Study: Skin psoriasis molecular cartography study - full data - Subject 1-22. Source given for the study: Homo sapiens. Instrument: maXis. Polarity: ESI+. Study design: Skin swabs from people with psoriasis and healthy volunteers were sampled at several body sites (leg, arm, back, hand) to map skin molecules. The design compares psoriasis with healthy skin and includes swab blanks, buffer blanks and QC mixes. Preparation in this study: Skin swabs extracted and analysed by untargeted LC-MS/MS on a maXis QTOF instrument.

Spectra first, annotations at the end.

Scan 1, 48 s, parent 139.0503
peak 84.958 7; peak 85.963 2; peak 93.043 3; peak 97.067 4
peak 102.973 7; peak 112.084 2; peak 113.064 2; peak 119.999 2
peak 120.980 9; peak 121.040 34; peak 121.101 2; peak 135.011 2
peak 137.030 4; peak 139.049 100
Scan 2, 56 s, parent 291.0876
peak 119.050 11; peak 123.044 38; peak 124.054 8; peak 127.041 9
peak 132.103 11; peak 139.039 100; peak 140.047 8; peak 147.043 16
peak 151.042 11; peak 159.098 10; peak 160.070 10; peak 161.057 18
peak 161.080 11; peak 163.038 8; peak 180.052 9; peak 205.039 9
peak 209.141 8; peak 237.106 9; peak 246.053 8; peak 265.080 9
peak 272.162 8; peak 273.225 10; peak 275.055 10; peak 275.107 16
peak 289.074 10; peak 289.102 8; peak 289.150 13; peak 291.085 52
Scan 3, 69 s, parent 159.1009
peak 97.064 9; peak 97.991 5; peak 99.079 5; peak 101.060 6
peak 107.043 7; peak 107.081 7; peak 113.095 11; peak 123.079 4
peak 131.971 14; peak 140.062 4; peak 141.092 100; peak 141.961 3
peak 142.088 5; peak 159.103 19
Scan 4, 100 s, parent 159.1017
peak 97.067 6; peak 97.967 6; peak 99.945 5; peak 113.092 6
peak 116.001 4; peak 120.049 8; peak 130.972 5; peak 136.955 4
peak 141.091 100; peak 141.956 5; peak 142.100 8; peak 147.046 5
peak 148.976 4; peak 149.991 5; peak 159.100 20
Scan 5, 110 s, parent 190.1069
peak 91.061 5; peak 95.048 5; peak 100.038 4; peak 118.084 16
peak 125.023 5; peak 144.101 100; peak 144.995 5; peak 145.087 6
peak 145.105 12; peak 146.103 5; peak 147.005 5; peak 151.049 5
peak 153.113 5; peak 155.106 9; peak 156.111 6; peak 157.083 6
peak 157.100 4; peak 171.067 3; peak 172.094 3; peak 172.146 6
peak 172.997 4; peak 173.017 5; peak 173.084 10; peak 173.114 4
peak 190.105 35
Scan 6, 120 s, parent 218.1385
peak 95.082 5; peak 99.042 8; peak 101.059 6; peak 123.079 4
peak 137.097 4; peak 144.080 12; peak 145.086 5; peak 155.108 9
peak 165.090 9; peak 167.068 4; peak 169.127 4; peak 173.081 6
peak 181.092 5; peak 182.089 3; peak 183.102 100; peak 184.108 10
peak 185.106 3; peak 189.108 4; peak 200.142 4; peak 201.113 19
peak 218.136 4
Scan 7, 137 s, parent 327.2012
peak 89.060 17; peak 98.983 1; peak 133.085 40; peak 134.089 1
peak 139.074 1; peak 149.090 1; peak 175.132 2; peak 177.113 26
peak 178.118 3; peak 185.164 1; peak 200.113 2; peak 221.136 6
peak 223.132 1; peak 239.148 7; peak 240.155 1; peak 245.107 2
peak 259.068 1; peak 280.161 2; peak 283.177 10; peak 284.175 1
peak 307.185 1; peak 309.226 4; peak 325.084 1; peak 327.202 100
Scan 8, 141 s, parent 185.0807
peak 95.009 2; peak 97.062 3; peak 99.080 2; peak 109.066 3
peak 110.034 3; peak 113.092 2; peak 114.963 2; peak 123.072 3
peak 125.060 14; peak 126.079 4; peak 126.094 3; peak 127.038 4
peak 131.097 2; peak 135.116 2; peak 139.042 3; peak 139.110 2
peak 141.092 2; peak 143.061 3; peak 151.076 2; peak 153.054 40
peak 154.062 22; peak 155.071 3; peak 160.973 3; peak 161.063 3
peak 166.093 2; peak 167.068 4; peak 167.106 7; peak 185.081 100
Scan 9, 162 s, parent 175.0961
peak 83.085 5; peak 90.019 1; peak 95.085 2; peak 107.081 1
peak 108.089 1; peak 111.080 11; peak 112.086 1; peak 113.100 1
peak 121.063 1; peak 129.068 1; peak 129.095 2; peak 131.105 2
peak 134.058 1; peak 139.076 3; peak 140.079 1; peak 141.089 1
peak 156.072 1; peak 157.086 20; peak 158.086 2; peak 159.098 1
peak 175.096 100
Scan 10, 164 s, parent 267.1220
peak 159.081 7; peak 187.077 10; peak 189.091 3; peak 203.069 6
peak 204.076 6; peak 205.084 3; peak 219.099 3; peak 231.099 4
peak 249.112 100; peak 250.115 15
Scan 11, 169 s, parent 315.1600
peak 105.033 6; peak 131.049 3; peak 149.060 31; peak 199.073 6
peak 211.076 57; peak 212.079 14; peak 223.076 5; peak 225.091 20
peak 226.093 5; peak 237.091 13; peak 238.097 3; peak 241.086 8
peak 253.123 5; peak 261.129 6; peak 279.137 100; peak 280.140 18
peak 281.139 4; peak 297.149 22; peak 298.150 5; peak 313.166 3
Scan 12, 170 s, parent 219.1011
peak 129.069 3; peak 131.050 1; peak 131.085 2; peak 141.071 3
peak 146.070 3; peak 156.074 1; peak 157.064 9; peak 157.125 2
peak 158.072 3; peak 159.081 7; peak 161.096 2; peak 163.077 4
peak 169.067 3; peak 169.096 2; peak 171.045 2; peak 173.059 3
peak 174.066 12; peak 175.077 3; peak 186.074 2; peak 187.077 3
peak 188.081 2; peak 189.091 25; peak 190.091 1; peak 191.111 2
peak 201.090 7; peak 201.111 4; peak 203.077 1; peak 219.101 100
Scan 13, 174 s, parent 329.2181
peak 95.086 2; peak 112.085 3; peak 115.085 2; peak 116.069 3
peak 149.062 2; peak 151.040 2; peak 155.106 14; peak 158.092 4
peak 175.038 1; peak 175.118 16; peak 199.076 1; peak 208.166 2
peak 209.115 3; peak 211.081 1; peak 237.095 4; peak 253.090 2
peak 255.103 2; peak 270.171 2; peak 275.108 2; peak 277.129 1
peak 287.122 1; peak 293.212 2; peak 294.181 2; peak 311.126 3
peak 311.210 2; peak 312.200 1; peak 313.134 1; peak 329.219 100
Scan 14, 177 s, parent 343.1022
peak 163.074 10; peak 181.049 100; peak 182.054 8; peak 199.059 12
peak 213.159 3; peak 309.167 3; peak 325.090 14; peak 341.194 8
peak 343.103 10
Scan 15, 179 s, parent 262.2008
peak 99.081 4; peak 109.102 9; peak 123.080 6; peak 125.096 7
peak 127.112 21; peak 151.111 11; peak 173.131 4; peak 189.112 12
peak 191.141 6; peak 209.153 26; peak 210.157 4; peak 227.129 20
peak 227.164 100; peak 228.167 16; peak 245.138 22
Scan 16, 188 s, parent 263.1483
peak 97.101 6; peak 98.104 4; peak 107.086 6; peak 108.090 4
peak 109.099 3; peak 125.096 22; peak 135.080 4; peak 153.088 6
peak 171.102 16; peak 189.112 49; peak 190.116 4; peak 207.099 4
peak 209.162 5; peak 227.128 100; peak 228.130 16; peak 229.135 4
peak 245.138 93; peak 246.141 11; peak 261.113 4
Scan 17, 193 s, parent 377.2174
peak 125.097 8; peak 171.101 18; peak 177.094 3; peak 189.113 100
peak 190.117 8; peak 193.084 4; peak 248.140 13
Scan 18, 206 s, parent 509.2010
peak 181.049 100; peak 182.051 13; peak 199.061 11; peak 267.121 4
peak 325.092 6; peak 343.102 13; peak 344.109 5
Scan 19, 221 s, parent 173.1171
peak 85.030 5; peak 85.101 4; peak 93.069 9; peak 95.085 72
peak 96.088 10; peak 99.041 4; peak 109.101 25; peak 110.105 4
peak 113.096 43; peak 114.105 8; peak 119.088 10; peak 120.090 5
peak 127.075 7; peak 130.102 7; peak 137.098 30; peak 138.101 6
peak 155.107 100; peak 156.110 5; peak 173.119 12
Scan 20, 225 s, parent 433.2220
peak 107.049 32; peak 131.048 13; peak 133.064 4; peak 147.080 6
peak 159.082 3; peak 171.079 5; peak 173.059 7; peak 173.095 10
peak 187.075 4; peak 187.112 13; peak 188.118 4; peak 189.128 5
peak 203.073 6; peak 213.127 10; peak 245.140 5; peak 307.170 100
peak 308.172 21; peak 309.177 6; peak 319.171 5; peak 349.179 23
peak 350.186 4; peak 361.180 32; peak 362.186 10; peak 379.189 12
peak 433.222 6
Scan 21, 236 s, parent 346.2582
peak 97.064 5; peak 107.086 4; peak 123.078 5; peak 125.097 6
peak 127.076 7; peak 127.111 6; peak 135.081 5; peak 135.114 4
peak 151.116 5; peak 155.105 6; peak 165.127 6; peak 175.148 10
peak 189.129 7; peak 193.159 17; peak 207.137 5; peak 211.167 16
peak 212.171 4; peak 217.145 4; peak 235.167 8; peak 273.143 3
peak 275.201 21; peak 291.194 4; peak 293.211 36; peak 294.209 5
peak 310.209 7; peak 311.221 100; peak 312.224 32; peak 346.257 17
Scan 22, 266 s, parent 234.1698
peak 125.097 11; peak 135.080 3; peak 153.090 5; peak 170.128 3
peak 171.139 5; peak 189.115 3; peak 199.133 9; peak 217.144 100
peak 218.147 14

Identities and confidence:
1 (139.0503): C6H7N2O2+; most likely C6H6N2O2 as [M+H]+. No structure assigned. (p = 0.93).
Peaks: 93.043 = C5H5N2+ (CH2O2 lost); 121.040 = C6H5N2O+ (H2O lost); 139.049 = C6H7N2O2+ (precursor)
Candidates for C6H6N2O2 [M+H]+, with the chance of each: Urocanic acid, O=C(O)C=Cc1cnc[nH]1 (0.29); 2-aminonicotinic acid, Nc1ncccc1C(=O)O (0.10); Nicoxamat, O=C(NO)c1cccnc1 (0.04); not listed (0.57)
2 (291.0876): The ion is C15H15O6+. (p = 0.97).
Peaks: 123.044 = C7H7O2+ (C8H8O4 lost); 139.039 = C7H7O3+ (C8H8O3 lost); 147.043 = C9H7O2+ (C6H8O4 lost); 163.038 = C9H7O3+ (C6H8O3 lost); 275.055 = C14H11O6+ (CH4 lost); 291.085 = C15H15O6+ (precursor)
Candidates for C15H14O6 [M+H]+, with the chance of each: epicatechin, Oc1cc(O)c2c(c1)OC(c1ccc(O)c(O)c1)C(O)C2 (0.26); 2-(2,3-dihydroxyphenyl)-3,4-dihydro-2H-chromene-3,5,7-triol, Oc1cc(O)c2c(c1)OC(c1cccc(O)c1O)C(O)C2 (0.04); not listed (0.70)
3 (159.1009): C8H15O3+; most likely C8H14O3 as [M+H]+. No structure assigned. (p = 0.94).
Peaks: 97.064 = C6H9O+ (C2H6O2 lost); 99.079 = C6H11O+ (C2H4O2 lost); 101.060 = C5H9O2+ (C3H6O lost); 113.095 = C7H13O+ (CH2O2 lost); 123.079 = C8H11O+ (2 H2O lost); 141.092 = C8H13O2+ (H2O lost)
Candidates for C8H14O3 [M+H]+, with the chance of each: 7-keto-n-caprylic acid, CC(=O)CCCCCC(=O)O (0.10); not listed (0.90)
4 (159.1017): C8H15O3+; most likely C8H14O3 as [M+H]+. No structure assigned.
Peaks: 141.091 = C8H13O2+ (H2O lost); 159.100 = C8H15O3+ (precursor)
5 (190.1069): The ion is C8H16NO4+.
Peaks: 100.038 = C4H6NO2+ (C4H10O2 lost); 144.101 = C7H14NO2+ (CH2O2 lost); 190.105 = C8H16NO4+ (precursor)
6 (218.1385): C10H20NO4+; most likely C10H16O4 as [M+NH4]+. No structure assigned. (p = 0.94).
Peaks: 101.059 = C5H9O2+ (C5H11NO2 lost); 165.090 = C10H13O2+ (2 H2O + NH3 lost); 173.081 = C8H13O4+ (C2H7N lost); 183.102 = C10H15O3+ (H2O + NH3 lost); 201.113 = C10H17O4+ (NH3 lost); 218.136 = C10H20NO4+ (precursor)
Candidates for C10H16O4 [M+NH4]+, with the chance of each: 6,9-dioxo-decanoic acid, CC(=O)CCC(=O)CCCCC(=O)O (0.23); not listed (0.77)
7 (327.2012): Best structure, with high confidence: heptaethylene glycol, OCCOCCOCCOCCOCCOCCOCCO (C14H30O8, [M+H]+). (p = 0.92).
Peaks: 89.060 = C4H9O2+ from *CCOCCO; 133.085 = C6H13O3+ from *CCOCCOCCO; 177.113 = C8H17O4+ from *CCOCCOCCOCCO; 239.148 = C10H23O6+ from *OCCOCCOCCOCCOCCO; 327.202 = C14H31O8+ (precursor)
Candidates for C14H30O8 [M+H]+, with the chance of each: heptaethylene glycol, OCCOCCOCCOCCOCCOCCOCCO (0.92); not listed (0.08)
8 (185.0807): C9H13O4+; most likely C9H12O4 as [M+H]+. No structure assigned.
Peaks: 99.080 = C6H11O+ (C3H2O3 lost); 109.066 = C7H9O+ (C2H4O3 lost); 125.060 = C7H9O2+ (C2H4O2 lost); 127.038 = C6H7O3+ (C3H6O lost); 153.054 = C8H9O3+ (CH4O lost); 154.062 = C8H10O3+•; 155.071 = C8H11O3+ (CH2O lost); 185.081 = C9H13O4+ (precursor)
Candidates for C9H12O4 [M+H]+, with the chance of each: 3,4,5-Trimethoxyphenol, COc1cc(O)cc(OC)c1OC (0.35); 2,4,5-trimethoxyphenol, COc1cc(OC)c(OC)cc1O (0.11); COC(=O)C1=C(O)C(C)C=C(O)C1 (0.03); not listed (0.51)
9 (175.0961): The ion is C8H15O4+. (p = 1.00).
Peaks: 83.085 = C6H11+ (C2H4O4 lost); 95.085 = C7H11+ (CH4O4 lost); 111.080 = C7H11O+ (CH2O2 + H2O lost); 131.105 = C7H15O2+ (CO2 lost); 139.076 = C8H11O2+ (2 H2O lost); 157.086 = C8H13O3+ (H2O lost); 175.096 = C8H15O4+ (precursor)
10 (267.1220): The ion is C14H19O5+. (p = 1.00).
Peaks: 203.069 = C12H11O3+ (C2H8O2 lost); 231.099 = C14H15O3+ (2 H2O lost); 249.112 = C14H17O4+ (H2O lost)
11 (315.1600): The ion is C19H23O4+. (p = 1.00).
Peaks: 105.033 = C7H5O+; 149.060 = C9H9O2+ (C10H14O2 lost); 199.073 = C13H11O2+ (C6H12O2 lost); 211.076 = C14H11O2+ (C5H12O2 lost); 225.091 = C15H13O2+ (C4H10O2 lost); 237.091 = C16H13O2+ (C3H10O2 lost); 241.086 = C15H13O3+ (C4H10O lost); 253.123 = C17H17O2+ (C2H6O2 lost); 279.137 = C19H19O2+ (2 H2O lost); 297.149 = C19H21O3+ (H2O lost)
12 (219.1011): The ion is C13H15O3+. (p = 1.00).
Peaks: 129.069 = C10H9+ (C3H6O3 lost); 131.050 = C9H7O+ (C4H8O2 lost); 131.085 = C10H11+ (C3H4O3 lost); 141.071 = C11H9+ (C2H6O3 lost); 157.064 = C11H9O+ (C2H6O2 lost); 158.072 = C11H10O+•; 159.081 = C11H11O+ (C2H4O2 lost); 161.096 = C11H13O+ (C2H2O2 lost); 173.059 = C11H9O2+ (C2H6O lost); 174.066 = C11H10O2+•; 189.091 = C12H13O2+ (CH2O lost); 201.090 = C13H13O2+ (H2O lost); 219.101 = C13H15O3+ (precursor)
13 (329.2181): C15H29N4O4+; most likely C15H28N4O4 as [M+H]+. No structure assigned. (p = 0.98).
Peaks: 95.086 = C7H11+; 116.069 = C5H10NO2+; 155.106 = C9H15O2+ (C6H14N4O2 lost); 158.092 = C6H12N3O2+ (C9H17NO2 lost); 175.038 = C10H7O3+ (C5H22N4O lost); 175.118 = C6H15N4O2+ (C9H14O2 lost); 208.166 = C8H22N3O3+ (C7H7NO lost); 209.115 = C10H15N3O2+•; 270.171 = C14H24NO4+ (CH5N3 lost); 294.181 = C15H24N3O3+ (H2O + NH3 lost); 329.219 = C15H29N4O4+ (precursor)
Candidates for C15H28N4O4 [M+H]+, with the chance of each: CCCCCC(=O)CCC(=O)NC(CCCNC(=N)N)C(=O)O (in silico) (0.13); CC(=O)CCCCCCC(=O)NC(CCCN=C(N)N)C(=O)O (0.03); CCCCCCC(=O)CC(=O)NC(CCCNC(=N)N)C(=O)O (in silico) (0.03); not listed (0.81)
14 (343.1022): The ion is C15H19O9+.
Peaks: 163.074 = C10H11O2+ (C5H8O7 lost); 181.049 = C9H9O4+ (C6H10O5 lost); 199.059 = C9H11O5+ (C6H8O4 lost); 325.090 = C15H17O8+ (H2O lost); 343.103 = C15H19O9+ (precursor)
15 (262.2008): C13H28NO4+; most likely C13H24O4 as [M+NH4]+. No structure assigned.
Peaks: 99.081 = C6H11O+ (C7H17NO3 lost); 109.102 = C8H13+ (C5H15NO4 lost); 123.080 = C8H11O+ (C5H17NO3 lost); 125.096 = C8H13O+ (C5H15NO3 lost); 127.112 = C8H15O+ (C5H13NO3 lost); 151.111 = C10H15O+ (C3H13NO3 lost); 173.131 = C13H17+ (H11NO4 lost); 189.112 = C9H17O4+ (C4H11N lost); 209.153 = C13H21O2+ (2 H2O + NH3 lost); 227.164 = C13H23O3+ (H2O + NH3 lost)
16 (263.1483): C12H23O6+; most likely C12H22O6 as [M+H]+. No structure assigned. (p = 0.97).
Peaks: 97.101 = C7H13+ (C5H10O6 lost); 107.086 = C8H11+ (C4H12O6 lost); 125.096 = C8H13O+ (C4H10O5 lost); 171.102 = C9H15O3+ (C3H8O3 lost); 189.112 = C9H17O4+ (C3H6O2 lost); 227.128 = C12H19O4+ (2 H2O lost); 245.138 = C12H21O5+ (H2O lost)
17 (377.2174): The ion is C18H33O8+. (p = 1.00).
Peaks: 125.097 = C8H13O+; 171.101 = C9H15O3+; 189.113 = C9H17O4+ (C9H16O4 lost); 248.140 = C15H20O3+•
18 (509.2010): C25H33O11+; most likely C25H32O11 as [M+H]+. No structure assigned. (p = 0.95).
Peaks: 181.049 = C9H9O4+; 199.061 = C9H11O5+; 267.121 = C14H19O5+; 325.092 = C15H17O8+ (C10H16O3 lost); 343.102 = C15H19O9+ (C10H14O2 lost)
19 (173.1171): C9H17O3+; most likely C9H16O3 as [M+H]+. No structure assigned.
Peaks: 85.101 = C6H13+ (C3H4O3 lost); 93.069 = C7H9+ (C2H8O3 lost); 95.085 = C7H11+ (C2H6O3 lost); 109.101 = C8H13+ (CH2O2 + H2O lost); 113.096 = C7H13O+ (C2H4O2 lost); 127.075 = C7H11O2+ (C2H6O lost); 155.107 = C9H15O2+ (H2O lost); 173.119 = C9H17O3+ (precursor)
Candidates for C9H16O3 [M+H]+, with the chance of each: 4-oxononanoic acid, CCCCCC(=O)CCC(=O)O (0.20); 6-(2-hydroxybutyl)oxan-2-one, CCC(O)CC1CCCC(=O)O1 (0.06); not listed (0.74)
20 (433.2220): C24H33O7+; most likely C24H32O7 as [M+H]+. No structure assigned. (p = 0.98).
Peaks: 107.049 = C7H7O+; 131.048 = C9H7O+; 147.080 = C10H11O+; 173.059 = C11H9O2+; 173.095 = C12H13O+; 187.075 = C12H11O2+; 187.112 = C13H15O+; 189.128 = C13H17O+; 213.127 = C15H17O+; 245.140 = C12H21O5+ (C12H12O2 lost); 307.170 = C21H23O2+ (C3H10O5 lost); 319.171 = C22H23O2+ (C2H10O5 lost); 349.179 = C23H25O3+ (CH8O4 lost); 361.180 = C24H25O3+ (H8O4 lost); 379.189 = C24H27O4+ (3 H2O lost); 433.222 = C24H33O7+ (precursor)
21 (346.2582): C18H36NO5+; most likely C18H32O5 as [M+NH4]+. No structure assigned.
Peaks: 97.064 = C6H9O+; 125.097 = C8H13O+; 127.076 = C7H11O2+; 127.111 = C8H15O+; 135.081 = C9H11O+; 155.105 = C9H15O2+ (C9H21NO3 lost); 165.127 = C11H17O+ (C7H19NO4 lost); 175.148 = C13H19+ (C5H17NO5 lost); 211.167 = C13H23O2+ (C5H13NO3 lost); 275.201 = C18H27O2+ (H9NO3 lost); 293.211 = C18H29O3+ (2 H2O + NH3 lost); 311.221 = C18H31O4+ (H2O + NH3 lost); 346.257 = C18H36NO5+ (precursor)
22 (234.1698): The ion is C11H24NO4+.
Peaks: 125.097 = C8H13O+ (C3H11NO3 lost); 153.090 = C9H13O2+ (C2H11NO2 lost); 199.133 = C11H19O3+ (H2O + NH3 lost); 217.144 = C11H21O4+ (NH3 lost)
